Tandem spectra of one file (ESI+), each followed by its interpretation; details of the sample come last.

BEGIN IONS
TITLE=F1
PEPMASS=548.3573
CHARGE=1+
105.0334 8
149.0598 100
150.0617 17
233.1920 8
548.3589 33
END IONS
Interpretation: Likely formula C31H46O7 ([M+NH4]+, ion C31H50NO7+). RT = 493 s.
Chance of each structure for C31H46O7 [M+NH4]+: CC(C)(C)CC(C)(C)c1ccc(OCCOCCOCCOCCOCCOC(=O)c2ccccc2)cc1 (in silico) 16% | CCCCCCCCc1ccc(OCCOCCOCCOCCOCCOC(=O)c2ccccc2)cc1 14% | other 70%
Assigned peaks: m/z 105.0334 C7H5O+ | m/z 149.0598 C9H9O2+ | m/z 548.3589 precursor

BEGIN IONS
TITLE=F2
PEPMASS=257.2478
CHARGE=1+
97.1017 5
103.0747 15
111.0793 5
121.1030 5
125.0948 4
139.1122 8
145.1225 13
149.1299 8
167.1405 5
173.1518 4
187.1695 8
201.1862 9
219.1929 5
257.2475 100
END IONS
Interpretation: Likely formula C16H32O2 ([M+H]+, ion C16H33O2+). RT = 522 s.
Chance of each structure for C16H32O2 [M+H]+: Methyl pentadecanoate, CCCCCCCCCCCCCCC(=O)OC 26% | other 74%
Assigned peaks: m/z 97.1017 C7H13+ | m/z 103.0747 C5H11O2+ | m/z 111.0793 C7H11O+ | m/z 139.1122 C9H15O+ | m/z 145.1225 C8H17O2+ | m/z 187.1695 C11H23O2+ | m/z 201.1862 C12H25O2+ | m/z 257.2475 precursor

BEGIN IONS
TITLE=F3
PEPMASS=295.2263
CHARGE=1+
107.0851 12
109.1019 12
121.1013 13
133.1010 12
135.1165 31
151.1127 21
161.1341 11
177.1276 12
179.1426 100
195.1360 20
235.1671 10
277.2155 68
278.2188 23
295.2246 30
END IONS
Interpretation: Likely formula C18H30O3 ([M+H]+, ion C18H31O3+). RT = 343 s.
Assigned peaks: m/z 107.0851 C8H11+ | m/z 109.1019 C8H13+ | m/z 121.1013 C9H13+ | m/z 133.1010 C10H13+ | m/z 135.1165 C10H15+ | m/z 151.1127 C10H15O+ | m/z 177.1276 C12H17O+ | m/z 179.1426 C12H19O+ | m/z 277.2155 C18H29O2+ | m/z 295.2246 precursor

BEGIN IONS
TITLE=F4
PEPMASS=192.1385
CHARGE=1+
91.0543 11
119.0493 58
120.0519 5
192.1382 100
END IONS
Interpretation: Composition C12H18NO+; not identified further. RT = 193 s.
Assigned peaks: m/z 91.0543 C7H7+ | m/z 119.0493 C8H7O+ | m/z 192.1382 precursor

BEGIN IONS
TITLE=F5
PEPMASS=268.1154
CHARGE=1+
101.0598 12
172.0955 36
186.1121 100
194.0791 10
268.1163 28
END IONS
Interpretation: Likely formula C11H19NO5 ([M+Na]+, ion C11H19NNaO5+). RT = 722 s.
Chance of each structure for C11H19NO5 [M+Na]+: CCC(=O)OCCN(CCOC(C)=O)C(C)=O (in silico) 11% | 2-[formyl(2-propanoyloxyethyl)amino]ethyl propanoate, CCC(=O)OCCN(C=O)CCOC(=O)CC 9% | other 80%
Assigned peaks: m/z 101.0598 C5H9O2+ | m/z 172.0955 C6H15NNaO3+ | m/z 186.1121 C9H16NO3+ | m/z 194.0791 C8H13NNaO3+ | m/z 268.1163 precursor

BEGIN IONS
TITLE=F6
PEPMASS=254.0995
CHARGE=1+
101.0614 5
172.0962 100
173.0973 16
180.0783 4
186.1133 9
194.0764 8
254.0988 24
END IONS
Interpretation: Likely formula C10H17NO5 ([M+Na]+, ion C10H17NNaO5+). RT = 663 s.
Chance of each structure for C10H17NO5 [M+Na]+: 2-[acetyl(2-acetyloxyethyl)amino]ethyl acetate, CC(=O)OCCN(CCOC(C)=O)C(C)=O 42% | (2-acetamido-3-acetyloxybutyl) acetate, CC(=O)NC(COC(C)=O)C(C)OC(C)=O 4% | CC(=O)OCC(COC(C)=O)N(C)C(C)=O (in silico) 3% | other 51%
Assigned peaks: m/z 172.0962 C8H14NO3+ | m/z 186.1133 C9H16NO3+ | m/z 254.0988 precursor

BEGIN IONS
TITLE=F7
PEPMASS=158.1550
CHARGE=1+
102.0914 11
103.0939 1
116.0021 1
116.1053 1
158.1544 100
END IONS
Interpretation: Likely formula C9H19NO ([M+H]+, ion C9H20NO+). RT = 197 s.
Chance of each structure for C9H19NO [M+H]+: N-(2-methylpropyl)pentanamide, CCCCC(=O)NCC(C)C 6% | N,N-dibutylformamide, CCCCN(C=O)CCCC 3% | 3-methyl-N-(2-methylpropyl)butanamide, CC(C)CNC(=O)CC(C)C 3% | other 88%
Assigned peaks: m/z 102.0914 C5H12NO+ | m/z 158.1544 precursor

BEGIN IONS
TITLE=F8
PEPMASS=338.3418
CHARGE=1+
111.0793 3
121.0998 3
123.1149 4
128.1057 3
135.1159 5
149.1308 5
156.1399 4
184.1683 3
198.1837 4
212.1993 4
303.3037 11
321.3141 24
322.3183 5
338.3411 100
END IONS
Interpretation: Likely formula C22H43NO ([M+H]+, ion C22H44NO+). Likely class: Fatty Acyls. RT = 604 s.
Assigned peaks: m/z 111.0793 C7H11O+ | m/z 135.1159 C10H15+ | m/z 184.1683 C11H22NO+ | m/z 303.3037 C22H39+ | m/z 321.3141 C22H41O+ | m/z 338.3411 precursor

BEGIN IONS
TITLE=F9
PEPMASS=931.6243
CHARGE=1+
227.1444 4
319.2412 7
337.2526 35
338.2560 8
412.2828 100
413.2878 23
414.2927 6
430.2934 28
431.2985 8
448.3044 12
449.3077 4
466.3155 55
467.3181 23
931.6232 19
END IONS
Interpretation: Composition C52H87N2O12+; not identified further. Likely class: Steroids and steroid derivatives. RT = 182 s.
Assigned peaks: m/z 319.2412 C24H31+ | m/z 337.2526 C24H33O+ | m/z 412.2828 C26H38NO3+ | m/z 430.2934 C26H40NO4+ | m/z 448.3044 C26H42NO5+ | m/z 466.3155 C26H44NO6+ | m/z 931.6232 precursor

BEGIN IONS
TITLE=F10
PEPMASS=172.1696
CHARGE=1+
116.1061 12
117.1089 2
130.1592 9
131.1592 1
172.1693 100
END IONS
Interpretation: Likely formula C10H21NO ([M+H]+, ion C10H22NO+). RT = 201 s.
Chance of each structure for C10H21NO [M+H]+: N,N-Dibutylacetamide, CCCCN(CCCC)C(C)=O 38% | other 62%
Assigned peaks: m/z 116.1061 C6H14NO+ | m/z 130.1592 C8H20N+ | m/z 172.1693 precursor

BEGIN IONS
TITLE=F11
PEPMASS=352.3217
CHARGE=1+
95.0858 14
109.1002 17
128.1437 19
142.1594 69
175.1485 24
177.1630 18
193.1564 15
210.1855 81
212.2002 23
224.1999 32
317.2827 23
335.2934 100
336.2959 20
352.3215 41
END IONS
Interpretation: Likely formula C22H41NO2 ([M+H]+, ion C22H42NO2+). RT = 444 s.
Assigned peaks: m/z 95.0858 C7H11+ | m/z 109.1002 C8H13+ | m/z 128.1437 C8H18N+ | m/z 142.1594 C9H20N+ | m/z 175.1485 C13H19+ | m/z 177.1630 C13H21+ | m/z 210.1855 C13H24NO+ | m/z 212.2002 C13H26NO+ | m/z 224.1999 C14H26NO+ | m/z 317.2827 C22H37O+ | m/z 335.2934 C22H39O2+ | m/z 352.3215 precursor

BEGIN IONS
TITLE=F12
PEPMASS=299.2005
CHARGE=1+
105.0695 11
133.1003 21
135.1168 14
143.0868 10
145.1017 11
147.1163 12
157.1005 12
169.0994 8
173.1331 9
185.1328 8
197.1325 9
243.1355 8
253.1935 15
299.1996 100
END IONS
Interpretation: Composition C20H27O2+; not identified further. RT = 270 s.
Assigned peaks: m/z 105.0695 C8H9+ | m/z 133.1003 C10H13+ | m/z 135.1168 C10H15+ | m/z 145.1017 C11H13+ | m/z 147.1163 C11H15+ | m/z 157.1005 C12H13+ | m/z 173.1331 C13H17+ | m/z 185.1328 C14H17+ | m/z 197.1325 C15H17+ | m/z 253.1935 C19H25+ | m/z 299.1996 precursor

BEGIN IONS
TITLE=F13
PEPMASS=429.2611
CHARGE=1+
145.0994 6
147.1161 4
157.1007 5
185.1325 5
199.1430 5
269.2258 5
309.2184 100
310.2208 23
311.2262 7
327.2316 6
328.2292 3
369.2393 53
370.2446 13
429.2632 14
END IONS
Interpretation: Likely formula C24H38O5 ([M+Na]+, ion C24H38NaO5+). RT = 355 s.
Assigned peaks: m/z 147.1161 C11H15+ | m/z 157.1007 C12H13+ | m/z 185.1325 C14H17+ | m/z 269.2258 C20H29+ | m/z 309.2184 C20H30NaO+ | m/z 327.2316 C22H31O2+ | m/z 369.2393 C22H34NaO3+ | m/z 429.2632 precursor

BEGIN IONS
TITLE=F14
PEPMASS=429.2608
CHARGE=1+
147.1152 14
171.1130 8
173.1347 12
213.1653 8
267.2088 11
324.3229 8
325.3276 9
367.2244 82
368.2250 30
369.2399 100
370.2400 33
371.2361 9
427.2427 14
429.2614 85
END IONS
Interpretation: Likely formula C24H38O5 ([M+Na]+, ion C24H38NaO5+). RT = 391 s.
Assigned peaks: m/z 369.2399 C22H34NaO3+ | m/z 429.2614 precursor

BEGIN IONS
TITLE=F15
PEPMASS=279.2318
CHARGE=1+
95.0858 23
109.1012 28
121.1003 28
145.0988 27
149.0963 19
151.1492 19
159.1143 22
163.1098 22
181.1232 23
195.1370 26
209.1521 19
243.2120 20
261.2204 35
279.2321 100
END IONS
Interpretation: Composition C18H31O2+; not identified further. RT = 453 s.
Assigned peaks: m/z 95.0858 C7H11+ | m/z 109.1012 C8H13+ | m/z 121.1003 C9H13+ | m/z 149.0963 C10H13O+ | m/z 151.1492 C11H19+ | m/z 181.1232 C11H17O2+ | m/z 195.1370 C12H19O2+ | m/z 209.1521 C13H21O2+ | m/z 243.2120 C18H27+ | m/z 261.2204 C18H29O+ | m/z 279.2321 precursor

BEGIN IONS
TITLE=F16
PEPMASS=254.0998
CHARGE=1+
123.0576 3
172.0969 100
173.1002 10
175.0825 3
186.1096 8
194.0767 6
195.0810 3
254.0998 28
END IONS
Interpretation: Likely formula C10H17NO5 ([M+Na]+, ion C10H17NNaO5+). RT = 630 s.
Chance of each structure for C10H17NO5 [M+Na]+: 2-[acetyl(2-acetyloxyethyl)amino]ethyl acetate, CC(=O)OCCN(CCOC(C)=O)C(C)=O 42% | (2-acetamido-3-acetyloxybutyl) acetate, CC(=O)NC(COC(C)=O)C(C)OC(C)=O 4% | CC(=O)OCC(COC(C)=O)N(C)C(C)=O (in silico) 3% | other 51%
Assigned peaks: m/z 172.0969 C8H14NO3+ | m/z 254.0998 precursor

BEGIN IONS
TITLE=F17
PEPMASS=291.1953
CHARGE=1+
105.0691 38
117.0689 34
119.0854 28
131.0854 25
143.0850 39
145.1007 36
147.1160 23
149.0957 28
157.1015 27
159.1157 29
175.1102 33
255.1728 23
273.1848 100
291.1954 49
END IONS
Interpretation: Composition C18H27O3+; not identified further. RT = 271 s.
Chance of each structure for C18H26O3 [M+H]+: Ecklonialactone A, CCC1OC(=O)CCCCC=CCC=CC2C1CC1OC12 23% | CCC1OC2C3CC1C2C=CCC=CCCCCC(=O)O3 6% | cymatherelactone, CCC1OC(=O)CCCCC=CC2C(CC3OC32)C2CC12 4% | other 67%
Assigned peaks: m/z 105.0691 C8H9+ | m/z 117.0689 C9H9+ | m/z 119.0854 C9H11+ | m/z 131.0854 C10H11+ | m/z 143.0850 C11H11+ | m/z 145.1007 C11H13+ | m/z 147.1160 C11H15+ | m/z 149.0957 C10H13O+ | m/z 157.1015 C12H13+ | m/z 159.1157 C12H15+ | m/z 255.1728 C18H23O+ | m/z 273.1848 C18H25O2+ | m/z 291.1954 precursor

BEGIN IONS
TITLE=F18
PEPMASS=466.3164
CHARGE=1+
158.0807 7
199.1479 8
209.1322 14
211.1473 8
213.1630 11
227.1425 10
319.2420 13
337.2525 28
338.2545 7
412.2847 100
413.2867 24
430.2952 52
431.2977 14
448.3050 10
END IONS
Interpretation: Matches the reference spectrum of glycocholic acid. Formula C26H43NO6, ion [M+H]+, structure CC(CCC(O)=NCC(=O)O)C1CCC2C3C(O)CC4CC(O)CCC4(C)C3CC(O)C12C. RT = 181 s.
Assigned peaks: m/z 158.0807 C7H12NO3+ (piece *C(C)CCC(O)=NCC(=O)O) | m/z 199.1479 C15H19+ | m/z 209.1322 C16H17+ | m/z 211.1473 C16H19+ | m/z 213.1630 C16H21+ | m/z 227.1425 C16H19O+ | m/z 319.2420 C24H31+ | m/z 337.2525 C24H33O+ | m/z 412.2847 C26H38NO3+ | m/z 430.2952 C26H40NO4+ | m/z 448.3050 C26H42NO5+

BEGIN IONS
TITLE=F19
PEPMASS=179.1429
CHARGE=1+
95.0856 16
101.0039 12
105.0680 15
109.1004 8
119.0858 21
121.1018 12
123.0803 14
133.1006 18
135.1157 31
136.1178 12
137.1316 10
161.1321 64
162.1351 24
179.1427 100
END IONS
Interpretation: Composition C12H19O+; not identified further. RT = 233 s.
Assigned peaks: m/z 95.0856 C7H11+ | m/z 109.1004 C8H13+ | m/z 119.0858 C9H11+ | m/z 121.1018 C9H13+ | m/z 123.0803 C8H11O+ | m/z 133.1006 C10H13+ | m/z 135.1157 C10H15+ | m/z 137.1316 C10H17+ | m/z 161.1321 C12H17+ | m/z 179.1427 precursor

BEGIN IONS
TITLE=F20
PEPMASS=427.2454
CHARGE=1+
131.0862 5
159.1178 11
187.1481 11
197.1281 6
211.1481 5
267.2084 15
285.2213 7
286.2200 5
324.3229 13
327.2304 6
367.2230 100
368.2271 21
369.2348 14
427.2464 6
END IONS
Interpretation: Likely formula C24H36O5 ([M+Na]+, ion C24H36NaO5+). RT = 390 s.
Assigned peaks: m/z 131.0862 C10H11+ | m/z 159.1178 C12H15+ | m/z 187.1481 C14H19+ | m/z 211.1481 C16H19+ | m/z 285.2213 C20H29O+ | m/z 367.2230 C22H32NaO3+ | m/z 427.2464 precursor

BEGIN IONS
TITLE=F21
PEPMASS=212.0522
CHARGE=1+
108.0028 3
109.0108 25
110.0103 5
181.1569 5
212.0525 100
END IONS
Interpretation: Composition C13H10NS+; not identified further. RT = 295 s.
Assigned peaks: m/z 108.0028 C6H4S+• | m/z 109.0108 C6H5S+ | m/z 212.0525 precursor

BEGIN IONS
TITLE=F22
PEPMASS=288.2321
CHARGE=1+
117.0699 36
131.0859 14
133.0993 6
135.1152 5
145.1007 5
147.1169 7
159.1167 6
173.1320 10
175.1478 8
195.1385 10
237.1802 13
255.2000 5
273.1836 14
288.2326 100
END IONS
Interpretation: Composition C19H30NO+; not identified further. RT = 260 s.
Chance of each structure for C19H29NO [M+H]+: CC12C=CC(O)CC1=CCC1C2CCC2(C)C(N)CCC12 6% | CC1=CCC2C3CCC4NC(=O)CCC4(C)C3CCC12C 6% | CC12CCC3C(CC=C4CC(N)CCC43C)C1CCC2=O 5% | other 83%
Assigned peaks: m/z 117.0699 C9H9+ | m/z 131.0859 C10H11+ | m/z 145.1007 C11H13+ | m/z 147.1169 C11H15+ | m/z 159.1167 C12H15+ | m/z 173.1320 C13H17+ | m/z 175.1478 C13H19+ | m/z 288.2326 precursor

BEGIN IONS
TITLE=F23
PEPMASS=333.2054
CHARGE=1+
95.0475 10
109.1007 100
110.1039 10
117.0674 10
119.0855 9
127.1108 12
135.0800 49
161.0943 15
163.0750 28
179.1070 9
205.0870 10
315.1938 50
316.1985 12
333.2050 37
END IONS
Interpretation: Composition C20H29O4+; not identified further. RT = 189 s.
Assigned peaks: m/z 109.1007 C8H13+ | m/z 119.0855 C9H11+ | m/z 127.1108 C8H15O+ | m/z 135.0800 C9H11O+ | m/z 163.0750 C10H11O2+ | m/z 179.1070 C11H15O2+ | m/z 205.0870 C12H13O3+ | m/z 315.1938 C20H27O3+

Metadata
Species: Cyanobacteria
Instrument: maXis
Study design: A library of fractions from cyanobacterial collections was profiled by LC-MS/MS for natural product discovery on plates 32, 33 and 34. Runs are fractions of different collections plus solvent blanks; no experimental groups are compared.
Project: Cyanobacteria Plate 32 33 34
MassIVE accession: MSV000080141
